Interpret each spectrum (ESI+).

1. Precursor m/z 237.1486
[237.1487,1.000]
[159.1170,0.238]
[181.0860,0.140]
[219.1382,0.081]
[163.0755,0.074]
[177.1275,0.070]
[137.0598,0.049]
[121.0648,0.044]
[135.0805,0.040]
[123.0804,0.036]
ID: Ion formula C14H21O3+; adduct and structure open. RT 396 s.
Peaks:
237.1487 = C14H21O3+ precursor
219.1382 = C14H19O2+ (loss of H2O)
181.0860 = C10H13O3+ (loss of C4H8)
177.1275 = C12H17O+ (loss of C2H4O2)
163.0755 = C10H11O2+ (loss of C4H10O)
159.1170 = C12H15+ (loss of C2H6O3)
137.0598 = C8H9O2+
135.0805 = C9H11O+
123.0804 = C8H11O+
121.0648 = C8H9O+

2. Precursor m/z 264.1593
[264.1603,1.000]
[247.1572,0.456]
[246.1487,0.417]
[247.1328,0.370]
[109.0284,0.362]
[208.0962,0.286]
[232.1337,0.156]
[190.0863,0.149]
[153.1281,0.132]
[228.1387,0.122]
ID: Ion formula C15H22NO3+; adduct and structure open. RT 396 s.
Peaks:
264.1603 = C15H22NO3+ precursor
247.1572 = C15H21NO2+•
247.1328 = C15H19O3+ (loss of NH3)
246.1487 = C15H20NO2+ (loss of H2O)
232.1337 = C14H18NO2+ (loss of CH4O)
228.1387 = C15H18NO+ (loss of 2 H2O)
208.0962 = C11H14NO3+ (loss of C4H8)
190.0863 = C11H12NO2+ (loss of C4H10O)
153.1281 = C10H17O+
109.0284 = C6H5O2+

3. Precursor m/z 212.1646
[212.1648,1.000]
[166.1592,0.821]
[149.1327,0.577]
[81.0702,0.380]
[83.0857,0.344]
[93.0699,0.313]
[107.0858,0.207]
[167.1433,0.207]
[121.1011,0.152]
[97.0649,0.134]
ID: Ion formula C12H22NO2+; adduct and structure open. RT 397 s.
Peaks:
212.1648 = C12H22NO2+ precursor
167.1433 = C11H19O+ (loss of CH3NO)
166.1592 = C11H20N+ (loss of CH2O2)
149.1327 = C11H17+ (loss of CH5NO2)
121.1011 = C9H13+ (loss of C3H9NO2)
107.0858 = C8H11+
97.0649 = C6H9O+
93.0699 = C7H9+
83.0857 = C6H11+
81.0702 = C6H9+

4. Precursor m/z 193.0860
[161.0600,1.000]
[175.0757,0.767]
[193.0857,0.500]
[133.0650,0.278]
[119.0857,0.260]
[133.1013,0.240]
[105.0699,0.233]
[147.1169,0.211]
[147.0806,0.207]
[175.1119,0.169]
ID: Ion formula C11H13O3+; adduct and structure open. RT 399 s.
Peaks:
193.0857 = C11H13O3+ precursor
175.0757 = C11H11O2+ (loss of H2O)
161.0600 = C10H9O2+ (loss of CH4O)
147.0806 = C10H11O+ (loss of CH2O2)
133.0650 = C9H9O+ (loss of C2H4O2)
119.0857 = C9H11+ (loss of C2H2O3)
105.0699 = C8H9+ (loss of C3H4O3)

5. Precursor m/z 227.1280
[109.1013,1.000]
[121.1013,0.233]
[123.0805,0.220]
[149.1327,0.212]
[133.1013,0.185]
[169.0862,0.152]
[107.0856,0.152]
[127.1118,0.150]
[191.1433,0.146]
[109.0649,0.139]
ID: Ion formula C12H19O4+; adduct and structure open. RT 400 s.
Peaks:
169.0862 = C9H13O3+ (loss of C3H6O)
149.1327 = C11H17+ (loss of CH2O4)
133.1013 = C10H13+ (loss of C2H6O4)
127.1118 = C8H15O+
123.0805 = C8H11O+
121.1013 = C9H13+
109.1013 = C8H13+
109.0649 = C7H9O+
107.0856 = C8H11+

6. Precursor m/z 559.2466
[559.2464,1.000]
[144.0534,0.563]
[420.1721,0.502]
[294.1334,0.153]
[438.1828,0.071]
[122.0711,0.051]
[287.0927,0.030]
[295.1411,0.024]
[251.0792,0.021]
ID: No confident match or formula. RT 404 s.

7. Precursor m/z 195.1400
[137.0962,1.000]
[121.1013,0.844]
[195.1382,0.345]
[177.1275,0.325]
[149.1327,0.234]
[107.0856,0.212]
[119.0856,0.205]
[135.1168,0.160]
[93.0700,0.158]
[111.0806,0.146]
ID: Ion formula C12H19O2+; adduct and structure open. RT 404 s.
Peaks:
195.1382 = C12H19O2+ precursor
177.1275 = C12H17O+ (loss of H2O)
149.1327 = C11H17+ (loss of CH2O2)
137.0962 = C9H13O+ (loss of C3H6O)
135.1168 = C10H15+ (loss of C2H4O2)
121.1013 = C9H13+ (loss of C3H6O2)
119.0856 = C9H11+ (loss of C3H8O2)
111.0806 = C7H11O+ (loss of C5H8O)
107.0856 = C8H11+ (loss of C4H8O2)
93.0700 = C7H9+

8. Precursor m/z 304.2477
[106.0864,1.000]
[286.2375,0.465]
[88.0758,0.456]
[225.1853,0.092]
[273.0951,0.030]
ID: Level 3: related to the [M+H]+ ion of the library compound, O=C(CCCCCCCCCO)N(CCO)CCO, with +C2H4 (+28.0313 Da). That gives C16H33NO4 ([M+H]+). Treat the relationship as a lead only. RT 405 s.
Peaks:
286.2375 = C16H32NO3+ (loss of H2O)
106.0864 = C4H12NO2+
88.0758 = C4H10NO+

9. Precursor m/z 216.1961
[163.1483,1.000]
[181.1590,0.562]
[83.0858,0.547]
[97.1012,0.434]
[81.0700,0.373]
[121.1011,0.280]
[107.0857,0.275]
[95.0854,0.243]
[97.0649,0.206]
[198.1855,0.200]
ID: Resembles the [M+H]+ spectrum of 3-hydroxylauric acid (CCCCCCCCCC(O)CC(=O)O, m/z 217.1798); the precursor differs by +HN -O. So [M+H]+ of C12H25NO2. Reads as O replaced by NH (such as acid to amide). The formula is firmer than the structure. RT 406 s.
Peaks:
198.1855 = C12H24NO+ (loss of H2O)
181.1590 = C12H21O+ (loss of H2O + NH3)
163.1483 = C12H19+ (loss of 2 H2O + NH3)
121.1011 = C9H13+ (loss of C3H13NO2)
107.0857 = C8H11+
97.1012 = C7H13+
97.0649 = C6H9O+
95.0854 = C7H11+
83.0858 = C6H11+
81.0700 = C6H9+

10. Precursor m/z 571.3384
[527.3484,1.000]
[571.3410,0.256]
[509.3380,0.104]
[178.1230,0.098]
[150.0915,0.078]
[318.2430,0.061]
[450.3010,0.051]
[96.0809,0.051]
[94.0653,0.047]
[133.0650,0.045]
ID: Ion C32H47N2O7+, likely [M+H]+ of C32H46N2O7; structure open. RT 407 s.
Peaks:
571.3410 = C32H47N2O7+ precursor
527.3484 = C31H47N2O5+ (loss of CO2)
509.3380 = C31H45N2O4+ (loss of CH2O3)
450.3010 = C29H40NO3+
318.2430 = C20H32NO2+
178.1230 = C11H16NO+
150.0915 = C9H12NO+
133.0650 = C9H9O+
96.0809 = C6H10N+
94.0653 = C6H8N+

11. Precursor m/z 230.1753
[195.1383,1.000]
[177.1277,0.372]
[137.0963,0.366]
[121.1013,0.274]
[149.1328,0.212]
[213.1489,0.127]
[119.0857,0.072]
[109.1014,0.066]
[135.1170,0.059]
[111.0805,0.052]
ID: Ion C12H24NO3+, likely [M+NH4]+ of C12H20O3; structure open. Likely class: Lactones. RT 409 s.
Peaks:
213.1489 = C12H21O3+ (loss of NH3)
195.1383 = C12H19O2+ (loss of H2O + NH3)
177.1277 = C12H17O+ (loss of 2 H2O + NH3)
149.1328 = C11H17+ (loss of CH7NO3)
137.0963 = C9H13O+ (loss of C3H11NO2)
135.1170 = C10H15+ (loss of C2H9NO3)
121.1013 = C9H13+
119.0857 = C9H11+
111.0805 = C7H11O+
109.1014 = C8H13+

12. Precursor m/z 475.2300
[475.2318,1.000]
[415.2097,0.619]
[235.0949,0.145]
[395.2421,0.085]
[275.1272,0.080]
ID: Ion C24H36NaO8+, likely [M+Na]+ of C24H36O8; structure open. RT 409 s.
Candidates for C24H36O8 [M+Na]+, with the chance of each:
Botcinin J, CCCCCCC(=O)C=CC(=O)OC1C(C)OC2(C)C(OC(C)=O)C(C)C(=O)OC2C1C 6%
Forskolin J, C=CC1(C)CC(=O)C2(O)C(C)(O1)C(OC(C)=O)C(OC(C)=O)C1C(C)(C)CCC(O)C12C 4%
other 90%
Peaks:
475.2318 = C24H36NaO8+ precursor
415.2097 = C22H32NaO6+ (loss of C2H4O2)
275.1272 = C16H19O4+
235.0949 = C11H16NaO4+

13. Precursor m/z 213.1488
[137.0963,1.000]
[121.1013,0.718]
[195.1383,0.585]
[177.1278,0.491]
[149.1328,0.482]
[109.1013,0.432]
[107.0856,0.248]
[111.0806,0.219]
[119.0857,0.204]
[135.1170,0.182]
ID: Ion C12H21O3+, likely [M+H]+ of C12H20O3; structure open. RT 410 s.
Peaks:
195.1383 = C12H19O2+ (loss of H2O)
177.1278 = C12H17O+ (loss of 2 H2O)
149.1328 = C11H17+ (loss of CH2O2 + H2O)
137.0963 = C9H13O+ (loss of C3H8O2)
135.1170 = C10H15+ (loss of C2H6O3)
121.1013 = C9H13+ (loss of C3H8O3)
119.0857 = C9H11+ (loss of C3H10O3)
111.0806 = C7H11O+
109.1013 = C8H13+
107.0856 = C8H11+

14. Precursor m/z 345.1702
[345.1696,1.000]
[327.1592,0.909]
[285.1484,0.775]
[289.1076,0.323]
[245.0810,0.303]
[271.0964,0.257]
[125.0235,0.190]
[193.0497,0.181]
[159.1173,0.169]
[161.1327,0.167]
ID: Ion formula C20H25O5+; adduct and structure open. RT 410 s.
Peaks:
345.1696 = C20H25O5+ precursor
327.1592 = C20H23O4+ (loss of H2O)
289.1076 = C16H17O5+ (loss of C4H8)
285.1484 = C18H21O3+ (loss of C2H4O2)
271.0964 = C16H15O4+ (loss of C4H10O)
245.0810 = C14H13O4+
193.0497 = C10H9O4+
161.1327 = C12H17+
159.1173 = C12H15+
125.0235 = C6H5O3+

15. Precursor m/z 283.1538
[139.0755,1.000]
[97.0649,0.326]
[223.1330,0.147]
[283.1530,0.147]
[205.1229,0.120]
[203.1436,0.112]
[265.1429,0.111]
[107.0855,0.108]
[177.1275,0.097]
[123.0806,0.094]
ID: Ion formula C15H23O5+; adduct and structure open. RT 410 s.
Peaks:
283.1530 = C15H23O5+ precursor
265.1429 = C15H21O4+ (loss of H2O)
223.1330 = C13H19O3+ (loss of C2H4O2)
205.1229 = C13H17O2+ (loss of C2H6O3)
203.1436 = C14H19O+ (loss of CH4O4)
177.1275 = C12H17O+
139.0755 = C8H11O2+
123.0806 = C8H11O+
107.0855 = C8H11+
97.0649 = C6H9O+

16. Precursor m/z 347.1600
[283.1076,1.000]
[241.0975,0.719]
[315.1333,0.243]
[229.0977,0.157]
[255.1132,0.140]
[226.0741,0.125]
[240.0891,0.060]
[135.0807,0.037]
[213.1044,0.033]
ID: Ion C18H23N2O5+, likely [M+H]+ of C18H22N2O5; structure open. RT 414 s.
Peaks:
315.1333 = C17H19N2O4+ (loss of CH4O)
283.1076 = C16H15N2O3+ (loss of C2H8O2)
255.1132 = C15H15N2O2+ (loss of C3H8O3)
241.0975 = C14H13N2O2+
229.0977 = C13H13N2O2+
226.0741 = C13H10N2O2+•

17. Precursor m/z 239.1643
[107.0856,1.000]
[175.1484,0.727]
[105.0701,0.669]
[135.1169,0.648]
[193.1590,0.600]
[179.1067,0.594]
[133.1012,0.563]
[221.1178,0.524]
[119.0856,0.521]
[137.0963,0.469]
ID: Ion C14H23O3+, likely [M+H]+ of C14H22O3; structure open. RT 414 s.
Peaks:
193.1590 = C13H21O+ (loss of CH2O2)
179.1067 = C11H15O2+ (loss of C3H8O)
175.1484 = C13H19+ (loss of CH2O2 + H2O)
137.0963 = C9H13O+
135.1169 = C10H15+
133.1012 = C10H13+
119.0856 = C9H11+
107.0856 = C8H11+
105.0701 = C8H9+

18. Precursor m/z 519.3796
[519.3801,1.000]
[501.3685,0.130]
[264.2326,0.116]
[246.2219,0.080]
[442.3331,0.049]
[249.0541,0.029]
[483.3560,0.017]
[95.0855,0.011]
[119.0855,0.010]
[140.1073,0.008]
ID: Ion formula C30H51N2O5+; adduct and structure open. RT 415 s.
Peaks:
519.3801 = C30H51N2O5+ precursor
501.3685 = C30H49N2O4+ (loss of H2O)
442.3331 = C28H44NO3+ (loss of C2H7NO2)
264.2326 = C17H30NO+
246.2219 = C17H28N+
140.1073 = C8H14NO+
119.0855 = C9H11+
95.0855 = C7H11+

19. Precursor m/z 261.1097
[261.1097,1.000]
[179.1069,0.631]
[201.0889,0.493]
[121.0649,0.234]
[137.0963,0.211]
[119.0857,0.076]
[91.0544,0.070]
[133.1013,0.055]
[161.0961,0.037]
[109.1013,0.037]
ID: Ion C13H18NaO4+, likely [M+Na]+ of C13H18O4; structure open. RT 417 s.
Peaks:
261.1097 = C13H18NaO4+ precursor
201.0889 = C11H14NaO2+ (loss of C2H4O2)
179.1069 = C11H15O2+ (loss of C2H3NaO2)
161.0961 = C11H13O+
137.0963 = C9H13O+
133.1013 = C10H13+
121.0649 = C8H9O+
119.0857 = C9H11+
109.1013 = C8H13+
91.0544 = C7H7+

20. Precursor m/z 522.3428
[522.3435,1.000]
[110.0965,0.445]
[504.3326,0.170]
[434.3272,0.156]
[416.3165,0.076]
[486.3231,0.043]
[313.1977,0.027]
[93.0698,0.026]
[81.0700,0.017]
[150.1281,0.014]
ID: Ion formula C29H48NO7+; adduct and structure open. RT 418 s.
Peaks:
522.3435 = C29H48NO7+ precursor
504.3326 = C29H46NO6+ (loss of H2O)
486.3231 = C29H44NO5+ (loss of 2 H2O)
434.3272 = C26H44NO4+ (loss of C3H4O3)
416.3165 = C26H42NO3+
110.0965 = C7H12N+
93.0698 = C7H9+

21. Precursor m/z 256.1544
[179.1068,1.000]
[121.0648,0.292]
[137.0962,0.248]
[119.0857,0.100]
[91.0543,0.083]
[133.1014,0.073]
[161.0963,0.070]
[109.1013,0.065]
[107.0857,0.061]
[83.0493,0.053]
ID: Ion C13H22NO4+, likely [M+NH4]+ of C13H18O4; structure open. RT 419 s.
Peaks:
179.1068 = C11H15O2+ (loss of C2H7NO2)
161.0963 = C11H13O+ (loss of C2H9NO3)
137.0962 = C9H13O+
133.1014 = C10H13+
121.0648 = C8H9O+
119.0857 = C9H11+
109.1013 = C8H13+
107.0857 = C8H11+
91.0543 = C7H7+
83.0493 = C5H7O+

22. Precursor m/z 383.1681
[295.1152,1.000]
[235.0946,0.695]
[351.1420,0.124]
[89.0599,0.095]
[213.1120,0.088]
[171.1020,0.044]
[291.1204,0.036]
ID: Ion C17H28NaO8+, likely [M+Na]+ of C17H28O8; structure open. RT 421 s.
Peaks:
351.1420 = C16H24NaO7+ (loss of CH4O)
295.1152 = C13H20NaO6+ (loss of C4H8O2)
235.0946 = C11H16NaO4+
213.1120 = C11H17O4+
171.1020 = C9H15O3+
89.0599 = C4H9O2+

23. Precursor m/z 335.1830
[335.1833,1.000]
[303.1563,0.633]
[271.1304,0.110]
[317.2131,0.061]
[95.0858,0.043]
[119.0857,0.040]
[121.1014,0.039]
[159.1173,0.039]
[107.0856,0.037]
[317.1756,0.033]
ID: Ion formula C17H28NaO5+; adduct and structure open. RT 422 s.
Peaks:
335.1833 = C17H28NaO5+ precursor
303.1563 = C16H24NaO4+ (loss of CH4O)
159.1173 = C12H15+
121.1014 = C9H13+
119.0857 = C9H11+
107.0856 = C8H11+
95.0858 = C7H11+

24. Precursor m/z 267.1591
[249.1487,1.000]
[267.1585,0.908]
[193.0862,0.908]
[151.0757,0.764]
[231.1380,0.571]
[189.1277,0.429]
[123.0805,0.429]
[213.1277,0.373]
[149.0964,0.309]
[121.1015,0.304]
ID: Level 3: related to the [M+H]+ ion of parthenolide, C=C1C(=O)OC2C1CCC(C)=CCCC1(C)OC21, with +H2O (+18.0106 Da). That gives C15H23O4+. The link is tentative. RT 423 s.
Peaks:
267.1585 = C15H23O4+ precursor
249.1487 = C15H21O3+ (loss of H2O)
231.1380 = C15H19O2+ (loss of 2 H2O)
213.1277 = C15H17O+ (loss of 3 H2O)
193.0862 = C11H13O3+ (loss of C4H10O)
189.1277 = C13H17O+ (loss of C2H6O3)
151.0757 = C9H11O2+
149.0964 = C10H13O+
123.0805 = C8H11O+
121.1015 = C9H13+

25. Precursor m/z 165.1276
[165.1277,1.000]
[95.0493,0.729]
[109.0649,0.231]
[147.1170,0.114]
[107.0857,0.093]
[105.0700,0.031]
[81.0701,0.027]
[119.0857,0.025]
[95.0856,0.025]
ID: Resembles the [M+H]+ spectrum of Cashmeran (CC1C(C)(C)C2=C(C(=O)CCC2)C1(C)C, m/z 207.1743); the precursor differs by -C3H6. So [M+H]+ of C11H16O. Treat the relationship as a lead only. RT 423 s.
Peaks:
165.1277 = C11H17O+ precursor
147.1170 = C11H15+ (loss of H2O)
119.0857 = C9H11+ (loss of C2H6O)
109.0649 = C7H9O+ (loss of C4H8)
107.0857 = C8H11+ (loss of C3H6O)
105.0700 = C8H9+ (loss of C3H8O)
95.0856 = C7H11+ (loss of C4H6O)
95.0493 = C6H7O+ (loss of C5H10)
81.0701 = C6H9+ (loss of C5H8O)

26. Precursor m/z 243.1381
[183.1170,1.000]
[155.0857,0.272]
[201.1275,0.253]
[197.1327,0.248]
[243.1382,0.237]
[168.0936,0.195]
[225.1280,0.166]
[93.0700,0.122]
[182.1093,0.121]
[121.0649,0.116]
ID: Ion formula C16H19O2+; adduct and structure open. RT 426 s.
Peaks:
243.1382 = C16H19O2+ precursor
225.1280 = C16H17O+ (loss of H2O)
201.1275 = C14H17O+ (loss of C2H2O)
197.1327 = C15H17+ (loss of CH2O2)
183.1170 = C14H15+ (loss of C2H4O2)
182.1093 = C14H14+•
168.0936 = C13H12+•
155.0857 = C12H11+ (loss of C4H8O2)
121.0649 = C8H9O+
93.0700 = C7H9+

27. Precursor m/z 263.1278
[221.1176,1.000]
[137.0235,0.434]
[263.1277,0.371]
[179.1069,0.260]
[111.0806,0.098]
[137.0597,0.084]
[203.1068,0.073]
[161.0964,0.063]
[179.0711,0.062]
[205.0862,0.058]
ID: Ion formula C15H19O4+; adduct and structure open. RT 427 s.
Peaks:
263.1277 = C15H19O4+ precursor
221.1176 = C13H17O3+ (loss of C2H2O)
205.0862 = C12H13O3+ (loss of C3H6O)
203.1068 = C13H15O2+ (loss of C2H4O2)
179.1069 = C11H15O2+ (loss of C4H4O2)
179.0711 = C10H11O3+ (loss of C5H8O)
161.0964 = C11H13O+
137.0597 = C8H9O2+
137.0235 = C7H5O3+
111.0806 = C7H11O+

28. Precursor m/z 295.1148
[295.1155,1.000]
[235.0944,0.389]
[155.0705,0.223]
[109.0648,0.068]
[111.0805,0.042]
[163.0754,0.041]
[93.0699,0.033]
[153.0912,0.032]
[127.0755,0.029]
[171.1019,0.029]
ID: Ion formula C13H20NaO6+; adduct and structure open. Another ion of the same compound would help confirm this. RT 427 s.
Peaks:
295.1155 = C13H20NaO6+ precursor
235.0944 = C11H16NaO4+ (loss of C2H4O2)
171.1019 = C9H15O3+
163.0754 = C10H11O2+
155.0705 = C8H11O3+
153.0912 = C9H13O2+
127.0755 = C7H11O2+
111.0805 = C7H11O+
109.0648 = C7H9O+
93.0699 = C7H9+

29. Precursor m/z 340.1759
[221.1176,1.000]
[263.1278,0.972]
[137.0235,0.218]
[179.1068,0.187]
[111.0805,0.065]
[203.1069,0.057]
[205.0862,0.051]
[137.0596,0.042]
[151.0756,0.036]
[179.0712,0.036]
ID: Ion C17H26NO6+, likely [M+NH4]+ of C17H22O6; structure open. RT 427 s.
Peaks:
263.1278 = C15H19O4+ (loss of C2H7NO2)
221.1176 = C13H17O3+
205.0862 = C12H13O3+
203.1069 = C13H15O2+
179.1068 = C11H15O2+
137.0596 = C8H9O2+
137.0235 = C7H5O3+
111.0805 = C7H11O+

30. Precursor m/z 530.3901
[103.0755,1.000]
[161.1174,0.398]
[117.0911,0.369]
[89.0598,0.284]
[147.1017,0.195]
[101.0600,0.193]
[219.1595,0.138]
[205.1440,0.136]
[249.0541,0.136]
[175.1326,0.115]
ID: Ion C25H56NO10+, likely [M+NH4]+ of C25H52O10; structure open. Likely class: Organooxygen compounds. RT 428 s.
Peaks:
219.1595 = C11H23O4+
205.1440 = C10H21O4+
175.1326 = C9H19O3+
161.1174 = C8H17O3+
147.1017 = C7H15O3+
117.0911 = C6H13O2+
103.0755 = C5H11O2+
101.0600 = C5H9O2+
89.0598 = C4H9O2+

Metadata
Organism: Pseudo-nitzschia galaxiae
MS platform: Q-Exactive
Preparation in this study: Solid phase extraction (PPL) of water, eluted with methanol; reverse phase C18 LC-MS, Q Exactive, positive electrospray.
Study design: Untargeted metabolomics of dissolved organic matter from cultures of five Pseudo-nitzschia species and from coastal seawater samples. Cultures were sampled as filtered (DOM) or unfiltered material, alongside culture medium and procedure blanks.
Extract: unfiltered
Material: culture dissolved organic matter
Study: Pseudonitzschia Metabolomes
Accession: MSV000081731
